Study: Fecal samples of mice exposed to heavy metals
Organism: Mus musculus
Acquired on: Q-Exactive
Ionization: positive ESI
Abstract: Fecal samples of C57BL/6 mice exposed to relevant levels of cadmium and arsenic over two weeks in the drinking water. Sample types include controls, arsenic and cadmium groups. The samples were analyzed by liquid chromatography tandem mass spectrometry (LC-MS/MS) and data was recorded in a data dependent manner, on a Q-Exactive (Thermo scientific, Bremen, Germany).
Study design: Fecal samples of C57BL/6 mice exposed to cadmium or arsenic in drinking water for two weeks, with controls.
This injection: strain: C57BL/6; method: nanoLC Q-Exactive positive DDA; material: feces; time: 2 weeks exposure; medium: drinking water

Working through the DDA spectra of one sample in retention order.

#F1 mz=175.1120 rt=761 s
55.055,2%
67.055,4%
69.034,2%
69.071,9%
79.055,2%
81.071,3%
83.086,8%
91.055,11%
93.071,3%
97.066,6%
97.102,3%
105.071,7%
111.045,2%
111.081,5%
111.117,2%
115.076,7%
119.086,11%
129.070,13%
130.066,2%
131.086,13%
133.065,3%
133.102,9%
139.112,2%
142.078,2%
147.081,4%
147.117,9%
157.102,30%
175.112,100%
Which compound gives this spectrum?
The ion is C12H15O+.
Annotated peaks: 55.055 = C4H7+ | 67.055 = C5H7+ | 69.034 = C4H5O+ | 69.071 = C5H9+ | 79.055 = C6H7+ | 81.071 = C6H9+ | 83.086 = C6H11+ | 91.055 = C7H7+ | 93.071 = C7H9+ | 97.066 = C6H9O+ | 105.071 = C8H9+ | 111.081 = C7H11O+ | 119.086 = C9H11+ | 129.070 = C10H9+ | 131.086 = C10H11+ | 133.065 = C9H9O+ | 133.102 = C10H13+ | 147.081 = C10H11O+ | 147.117 = C11H15+ | 157.102 = C12H13+ | 175.112 = precursor

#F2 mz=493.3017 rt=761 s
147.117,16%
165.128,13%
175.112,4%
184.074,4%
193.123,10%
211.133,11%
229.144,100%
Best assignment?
The ion is C24H45O10+.
Annotated peaks: 147.117 = C11H15+ | 165.128 = C11H17O+ | 175.112 = C12H15O+ | 193.123 = C12H17O2+ | 211.133 = C12H19O3+ | 229.144 = C12H21O4+

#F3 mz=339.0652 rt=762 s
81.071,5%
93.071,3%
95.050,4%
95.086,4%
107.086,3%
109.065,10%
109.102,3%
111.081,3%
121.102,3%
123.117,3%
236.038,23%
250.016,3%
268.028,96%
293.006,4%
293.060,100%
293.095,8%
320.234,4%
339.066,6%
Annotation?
Ion C14H15N2O6S+, likely [M+H]+ of C14H14N2O6S; structure open.
Annotated peaks: 81.071 = C6H9+ | 95.050 = C6H7O+ | 95.086 = C7H11+ | 109.065 = C7H9O+ | 236.038 = C11H10NO3S+ | 268.028 = C11H10NO5S+ | 293.060 = C13H13N2O4S+ | 339.066 = precursor

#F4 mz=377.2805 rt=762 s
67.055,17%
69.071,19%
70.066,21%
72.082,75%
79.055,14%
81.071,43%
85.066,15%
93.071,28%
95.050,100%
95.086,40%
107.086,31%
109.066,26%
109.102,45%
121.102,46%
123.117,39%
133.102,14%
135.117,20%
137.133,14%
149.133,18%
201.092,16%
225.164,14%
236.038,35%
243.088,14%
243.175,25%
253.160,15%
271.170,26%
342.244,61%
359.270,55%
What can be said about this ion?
Ion C22H37N2O3+, likely [M+H]+ of C22H36N2O3; structure open.
Annotated peaks: 67.055 = C5H7+ | 69.071 = C5H9+ | 70.066 = C4H8N+ | 72.082 = C4H10N+ | 79.055 = C6H7+ | 81.071 = C6H9+ | 85.066 = C5H9O+ | 93.071 = C7H9+ | 95.050 = C6H7O+ | 95.086 = C7H11+ | 107.086 = C8H11+ | 109.066 = C7H9O+ | 109.102 = C8H13+ | 121.102 = C9H13+ | 123.117 = C9H15+ | 133.102 = C10H13+ | 135.117 = C10H15+ | 137.133 = C10H17+ | 149.133 = C11H17+ | 201.092 = C13H13O2+ | 243.175 = C17H23O+ | 342.244 = C22H32NO2+ | 359.270 = C22H35N2O2+

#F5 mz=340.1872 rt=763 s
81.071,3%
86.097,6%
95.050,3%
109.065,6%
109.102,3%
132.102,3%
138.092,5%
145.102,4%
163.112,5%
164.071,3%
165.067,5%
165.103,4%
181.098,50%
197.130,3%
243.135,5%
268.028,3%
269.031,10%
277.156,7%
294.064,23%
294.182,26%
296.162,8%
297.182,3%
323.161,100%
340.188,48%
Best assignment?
Ion C16H26N3O5+, likely [M+H]+ of C16H25N3O5; structure open.
Annotated peaks: 86.097 = C5H12N+ | 109.065 = C7H9O+ | 138.092 = C8H12NO+ | 163.112 = C11H15O+ | 165.067 = C8H9N2O2+ | 165.103 = C9H13N2O+ | 181.098 = C9H13N2O2+ | 243.135 = C11H19N2O4+ | 277.156 = C15H21N2O3+ | 294.182 = C15H24N3O3+ | 296.162 = C14H22N3O4+ | 323.161 = C16H23N2O5+ | 340.188 = precursor

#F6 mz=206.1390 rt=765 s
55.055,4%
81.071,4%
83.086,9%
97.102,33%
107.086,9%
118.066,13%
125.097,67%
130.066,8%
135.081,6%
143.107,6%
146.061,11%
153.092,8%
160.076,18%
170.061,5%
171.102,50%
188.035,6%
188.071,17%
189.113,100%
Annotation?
Ion C9H20NO4+, likely [M+NH4]+ of C9H16O4; structure open.
Annotated peaks: 55.055 = C4H7+ | 83.086 = C6H11+ | 97.102 = C7H13+ | 107.086 = C8H11+ | 125.097 = C8H13O+ | 135.081 = C9H11O+ | 143.107 = C8H15O2+ | 153.092 = C9H13O2+ | 171.102 = C9H15O3+ | 189.113 = C9H17O4+
Possible structures for C9H16O4 [M+NH4]+ (probability): 0.28 Azelaic acid, O=C(O)CCCCCCCC(=O)O | 0.72 none of these

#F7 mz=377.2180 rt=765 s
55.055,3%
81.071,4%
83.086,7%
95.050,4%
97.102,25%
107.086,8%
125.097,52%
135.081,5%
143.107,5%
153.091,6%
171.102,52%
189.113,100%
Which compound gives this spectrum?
The ion is C18H33O8+.
Annotated peaks: 83.086 = C6H11+ | 97.102 = C7H13+ | 107.086 = C8H11+ | 125.097 = C8H13O+ | 135.081 = C9H11O+ | 143.107 = C8H15O2+ | 153.091 = C9H13O2+ | 171.102 = C9H15O3+ | 189.113 = C9H17O4+

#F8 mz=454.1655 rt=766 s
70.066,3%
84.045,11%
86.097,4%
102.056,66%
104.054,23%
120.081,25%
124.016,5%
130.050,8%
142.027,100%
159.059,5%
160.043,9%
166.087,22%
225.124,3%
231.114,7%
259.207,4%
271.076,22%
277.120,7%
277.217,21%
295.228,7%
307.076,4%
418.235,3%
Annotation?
Ion C20H28N3O7S+, likely [M+H]+ of C20H27N3O7S; structure open.
Annotated peaks: 84.045 = C4H6NO+ | 102.056 = C4H8NO2+ | 104.054 = C4H10NS+ | 120.081 = C8H10N+ | 130.050 = C5H8NO3+ | 142.027 = C6H6O4+• | 159.059 = C6H11N2OS+ | 160.043 = C6H10NO2S+ | 166.087 = C9H12NO2+ | 231.114 = C13H15N2O2+ | 259.207 = C18H27O+ | 277.120 = C14H17N2O4+
Possible structures for C20H27N3O7S [M+H]+ (probability): 0.21 CSCCC(NC=O)C(=O)NC(CCC(=O)O)C(=O)NC(Cc1ccccc1)C(=O)O (in silico) | 0.79 none of these

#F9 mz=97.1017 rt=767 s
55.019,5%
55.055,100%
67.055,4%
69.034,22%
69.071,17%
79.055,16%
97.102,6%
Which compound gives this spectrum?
The ion is C7H13+.
Annotated peaks: 55.055 = C4H7+ | 67.055 = C5H7+ | 69.071 = C5H9+ | 97.102 = precursor

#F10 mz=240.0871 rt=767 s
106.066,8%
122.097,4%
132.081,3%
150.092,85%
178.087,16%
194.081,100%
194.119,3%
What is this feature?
Ion C11H14NO5+, likely [M+H]+ of C11H13NO5; structure open.
Annotated peaks: 106.066 = C7H8N+ | 122.097 = C8H12N+ | 150.092 = C9H12NO+ | 178.087 = C10H12NO2+ | 194.081 = C10H12NO3+

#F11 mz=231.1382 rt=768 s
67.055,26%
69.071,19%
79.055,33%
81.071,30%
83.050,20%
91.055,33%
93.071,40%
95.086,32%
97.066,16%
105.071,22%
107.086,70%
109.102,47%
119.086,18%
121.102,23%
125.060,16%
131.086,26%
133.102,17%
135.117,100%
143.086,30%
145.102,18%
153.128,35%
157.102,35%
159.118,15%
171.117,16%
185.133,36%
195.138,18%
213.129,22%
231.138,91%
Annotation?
The ion is C15H19O2+.
Annotated peaks: 67.055 = C5H7+ | 69.071 = C5H9+ | 79.055 = C6H7+ | 81.071 = C6H9+ | 83.050 = C5H7O+ | 91.055 = C7H7+ | 93.071 = C7H9+ | 95.086 = C7H11+ | 97.066 = C6H9O+ | 105.071 = C8H9+ | 107.086 = C8H11+ | 109.102 = C8H13+ | 119.086 = C9H11+ | 121.102 = C9H13+ | 125.060 = C7H9O2+ | 131.086 = C10H11+ | 133.102 = C10H13+ | 135.117 = C10H15+ | 143.086 = C11H11+ | 145.102 = C11H13+ | 157.102 = C12H13+ | 159.118 = C12H15+ | 171.117 = C13H15+ | 185.133 = C14H17+ | 213.129 = C15H17O+ | 231.138 = precursor

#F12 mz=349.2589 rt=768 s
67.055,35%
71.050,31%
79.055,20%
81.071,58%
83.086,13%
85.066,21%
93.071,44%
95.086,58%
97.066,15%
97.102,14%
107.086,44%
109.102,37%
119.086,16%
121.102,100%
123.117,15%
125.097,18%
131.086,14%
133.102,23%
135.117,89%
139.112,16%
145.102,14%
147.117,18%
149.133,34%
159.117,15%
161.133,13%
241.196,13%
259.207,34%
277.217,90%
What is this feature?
Ion C18H37O6+, likely [M+H]+ of C18H36O6; structure open. Class: Fatty Acyls.
Annotated peaks: 67.055 = C5H7+ | 71.050 = C4H7O+ | 79.055 = C6H7+ | 81.071 = C6H9+ | 83.086 = C6H11+ | 85.066 = C5H9O+ | 93.071 = C7H9+ | 95.086 = C7H11+ | 97.066 = C6H9O+ | 97.102 = C7H13+ | 107.086 = C8H11+ | 109.102 = C8H13+ | 119.086 = C9H11+ | 121.102 = C9H13+ | 123.117 = C9H15+ | 125.097 = C8H13O+ | 131.086 = C10H11+ | 133.102 = C10H13+ | 135.117 = C10H15+ | 139.112 = C9H15O+ | 145.102 = C11H13+ | 147.117 = C11H15+ | 149.133 = C11H17+ | 159.117 = C12H15+ | 161.133 = C12H17+ | 259.207 = C18H27O+ | 277.217 = C18H29O2+
Possible structures for C18H36O6 [M+H]+ (probability): 0.19 9,10,12,13-Tetrahydroxyoctadecanoic acid, CCCCCC(O)C(O)CC(O)C(O)CCCCCCCC(=O)O | 0.05 O=C(O)CCCCCCCC(O)CCC(O)C(O)CCCCCO (in silico) | 0.76 none of these

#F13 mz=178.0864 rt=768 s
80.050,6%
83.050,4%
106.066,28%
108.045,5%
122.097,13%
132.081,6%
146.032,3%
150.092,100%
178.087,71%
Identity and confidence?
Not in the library, but it fragments like 6-Amino-2H-chromen-2-one (Nc1ccc2oc(=O)ccc2c1) offset by +16.0313 = +CH4. 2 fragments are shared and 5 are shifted. That gives C10H11NO2 ([M+H]+). Treat the relationship as a lead only. May be an in-source fragment of F10.
Annotated peaks: 106.066 = C7H8N+ | 122.097 = C8H12N+ | 132.081 = C9H10N+ | 150.092 = C9H12NO+ | 178.087 = precursor

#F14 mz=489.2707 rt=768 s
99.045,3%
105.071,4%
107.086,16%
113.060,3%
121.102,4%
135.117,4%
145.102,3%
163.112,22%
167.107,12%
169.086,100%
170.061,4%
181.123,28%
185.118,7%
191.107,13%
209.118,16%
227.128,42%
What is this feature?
The ion is C24H41O10+.
Annotated peaks: 107.086 = C8H11+ | 121.102 = C9H13+ | 163.112 = C11H15O+ | 167.107 = C10H15O2+ | 169.086 = C9H13O3+ | 181.123 = C11H17O2+ | 185.118 = C10H17O3+ | 191.107 = C12H15O2+ | 209.118 = C12H17O3+ | 227.128 = C12H19O4+

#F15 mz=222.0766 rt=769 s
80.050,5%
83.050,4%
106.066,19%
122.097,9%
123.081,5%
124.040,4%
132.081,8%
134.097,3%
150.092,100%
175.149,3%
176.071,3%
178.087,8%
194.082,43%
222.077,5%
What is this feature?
The ion is C11H12NO4+.
Annotated peaks: 80.050 = C5H6N+ | 106.066 = C7H8N+ | 122.097 = C8H12N+ | 123.081 = C8H11O+ | 132.081 = C9H10N+ | 150.092 = C9H12NO+ | 178.087 = C10H12NO2+ | 194.082 = C10H12NO3+ | 222.077 = precursor

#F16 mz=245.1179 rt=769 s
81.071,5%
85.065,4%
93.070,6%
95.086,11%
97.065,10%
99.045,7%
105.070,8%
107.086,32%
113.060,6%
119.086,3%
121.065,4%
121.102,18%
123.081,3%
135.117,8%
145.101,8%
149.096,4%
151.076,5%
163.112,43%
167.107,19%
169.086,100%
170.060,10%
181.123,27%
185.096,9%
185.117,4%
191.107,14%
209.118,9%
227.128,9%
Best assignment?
The ion is C15H17O3+.
Annotated peaks: 81.071 = C6H9+ | 93.070 = C7H9+ | 95.086 = C7H11+ | 97.065 = C6H9O+ | 99.045 = C5H7O2+ | 105.070 = C8H9+ | 107.086 = C8H11+ | 113.060 = C6H9O2+ | 121.065 = C8H9O+ | 121.102 = C9H13+ | 145.101 = C11H13+ | 151.076 = C9H11O2+ | 163.112 = C11H15O+ | 169.086 = C9H13O3+ | 185.096 = C13H13O+ | 191.107 = C12H15O2+

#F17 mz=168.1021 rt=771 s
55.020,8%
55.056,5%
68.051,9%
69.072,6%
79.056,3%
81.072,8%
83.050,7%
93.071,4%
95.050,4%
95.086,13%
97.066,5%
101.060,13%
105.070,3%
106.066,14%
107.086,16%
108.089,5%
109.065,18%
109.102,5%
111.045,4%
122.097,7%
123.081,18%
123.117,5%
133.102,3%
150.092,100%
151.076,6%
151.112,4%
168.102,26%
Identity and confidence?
Ion C9H14NO2+, likely [M+H]+ of C9H13NO2; structure open.
Annotated peaks: 83.050 = C5H7O+ | 93.071 = C7H9+ | 95.050 = C6H7O+ | 95.086 = C7H11+ | 97.066 = C6H9O+ | 101.060 = C5H9O2+ | 106.066 = C7H8N+ | 107.086 = C8H11+ | 109.065 = C7H9O+ | 109.102 = C8H13+ | 122.097 = C8H12N+ | 123.081 = C8H11O+ | 150.092 = C9H12NO+ | 151.076 = C9H11O2+ | 168.102 = precursor
Possible structures for C9H13NO2 [M+H]+ (probability): 0.25 5-pyrrol-1-ylpentanoic acid, O=C(O)CCCCn1cccc1 | 0.07 3-methyl-4-(1H-pyrrol-2-yl)butanoic acid, CC(CC(=O)O)Cc1ccc[nH]1 | 0.05 3-methyl-4-(1H-pyrrol-3-yl)butanoic acid, CC(CC(=O)O)Cc1cc[nH]c1 | 0.04 3-methyl-4-pyrrol-1-ylbutanoic acid, CC(CC(=O)O)Cn1cccc1 | 0.59 none of these

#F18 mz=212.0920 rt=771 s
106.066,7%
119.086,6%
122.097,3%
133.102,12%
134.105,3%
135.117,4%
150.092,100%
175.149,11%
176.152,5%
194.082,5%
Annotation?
Ion C10H14NO4+, likely [M+H]+ of C10H13NO4; structure open.
Annotated peaks: 106.066 = C7H8N+ | 119.086 = C9H11+ | 150.092 = C9H12NO+ | 194.082 = C10H12NO3+
Possible structures for C10H13NO4 [M+H]+ (probability): 0.41 1-(4-carboxybutyl)pyrrole-2-carboxylic acid, O=C(O)CCCCn1cccc1C(=O)O | 0.59 none of these

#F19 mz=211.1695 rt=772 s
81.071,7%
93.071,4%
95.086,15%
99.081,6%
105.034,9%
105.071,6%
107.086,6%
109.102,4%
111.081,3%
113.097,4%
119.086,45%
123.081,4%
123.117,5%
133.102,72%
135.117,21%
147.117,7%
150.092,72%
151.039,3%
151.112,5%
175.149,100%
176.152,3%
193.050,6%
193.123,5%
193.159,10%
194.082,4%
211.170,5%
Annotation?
Ion C13H23O2+, likely [M+H]+ of C13H22O2; structure open.
Annotated peaks: 81.071 = C6H9+ | 95.086 = C7H11+ | 99.081 = C6H11O+ | 105.071 = C8H9+ | 107.086 = C8H11+ | 113.097 = C7H13O+ | 123.117 = C9H15+ | 133.102 = C10H13+ | 135.117 = C10H15+ | 147.117 = C11H15+ | 151.112 = C10H15O+ | 175.149 = C13H19+ | 193.159 = C13H21O+ | 211.170 = precursor

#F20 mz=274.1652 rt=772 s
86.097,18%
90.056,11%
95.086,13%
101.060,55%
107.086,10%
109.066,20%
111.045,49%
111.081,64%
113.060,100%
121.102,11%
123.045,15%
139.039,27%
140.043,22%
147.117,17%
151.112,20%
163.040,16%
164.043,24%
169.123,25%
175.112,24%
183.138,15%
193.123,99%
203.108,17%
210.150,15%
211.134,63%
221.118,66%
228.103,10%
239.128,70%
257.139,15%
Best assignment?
Ion C13H24NO5+, likely [M+NH4]+ of C13H20O5; structure open.
Annotated peaks: 95.086 = C7H11+ | 101.060 = C5H9O2+ | 107.086 = C8H11+ | 109.066 = C7H9O+ | 111.045 = C6H7O2+ | 111.081 = C7H11O+ | 113.060 = C6H9O2+ | 121.102 = C9H13+ | 123.045 = C7H7O2+ | 139.039 = C7H7O3+ | 147.117 = C11H15+ | 151.112 = C10H15O+ | 169.123 = C10H17O2+ | 175.112 = C12H15O+ | 183.138 = C11H19O2+ | 193.123 = C12H17O2+ | 203.108 = C13H15O2+ | 210.150 = C12H20NO2+ | 211.134 = C12H19O3+ | 221.118 = C13H17O3+ | 239.128 = C13H19O4+ | 257.139 = C13H21O5+
Possible structures for C13H20O5 [M+NH4]+ (probability): 0.37 CC1CC(C)(C2OC(=O)C(C)C(O)C2C)OC1=O | 0.08 CC(=O)C1(C)CC2(O)CC(C)(C(C)=O)OC2(C)O1 | 0.55 none of these

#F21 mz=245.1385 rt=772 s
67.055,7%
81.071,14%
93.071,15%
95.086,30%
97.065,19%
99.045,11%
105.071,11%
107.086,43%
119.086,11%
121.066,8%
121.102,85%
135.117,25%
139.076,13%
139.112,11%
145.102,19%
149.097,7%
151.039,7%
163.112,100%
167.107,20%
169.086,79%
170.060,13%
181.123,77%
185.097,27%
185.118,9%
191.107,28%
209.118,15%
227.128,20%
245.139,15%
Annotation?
Ion C12H21O5+, likely [M+H]+ of C12H20O5; structure open.
Annotated peaks: 67.055 = C5H7+ | 81.071 = C6H9+ | 93.071 = C7H9+ | 95.086 = C7H11+ | 97.065 = C6H9O+ | 99.045 = C5H7O2+ | 105.071 = C8H9+ | 107.086 = C8H11+ | 119.086 = C9H11+ | 121.066 = C8H9O+ | 121.102 = C9H13+ | 135.117 = C10H15+ | 139.076 = C8H11O2+ | 139.112 = C9H15O+ | 145.102 = C11H13+ | 149.097 = C10H13O+ | 163.112 = C11H15O+ | 167.107 = C10H15O2+ | 169.086 = C9H13O3+ | 181.123 = C11H17O2+ | 185.118 = C10H17O3+ | 191.107 = C12H15O2+ | 209.118 = C12H17O3+ | 227.128 = C12H19O4+ | 245.139 = precursor

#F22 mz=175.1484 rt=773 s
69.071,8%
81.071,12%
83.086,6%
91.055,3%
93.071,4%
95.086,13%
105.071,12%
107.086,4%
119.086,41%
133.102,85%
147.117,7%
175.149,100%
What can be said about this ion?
The ion is C13H19+.
Annotated peaks: 69.071 = C5H9+ | 81.071 = C6H9+ | 83.086 = C6H11+ | 93.071 = C7H9+ | 95.086 = C7H11+ | 105.071 = C8H9+ | 107.086 = C8H11+ | 119.086 = C9H11+ | 133.102 = C10H13+ | 147.117 = C11H15+ | 175.149 = precursor
Possible structures for C13H20O [M+H-H2O]+ (probability): 0.12 2,5,5-trimethyl-1,3,6,7-tetrahydronaphthalen-2-ol, CC1(O)CC=C2C(=CCCC2(C)C)C1 | 0.03 CC1=CC2=CC(O)CC(C)(C)C2CC1 (in silico) | 0.85 none of these
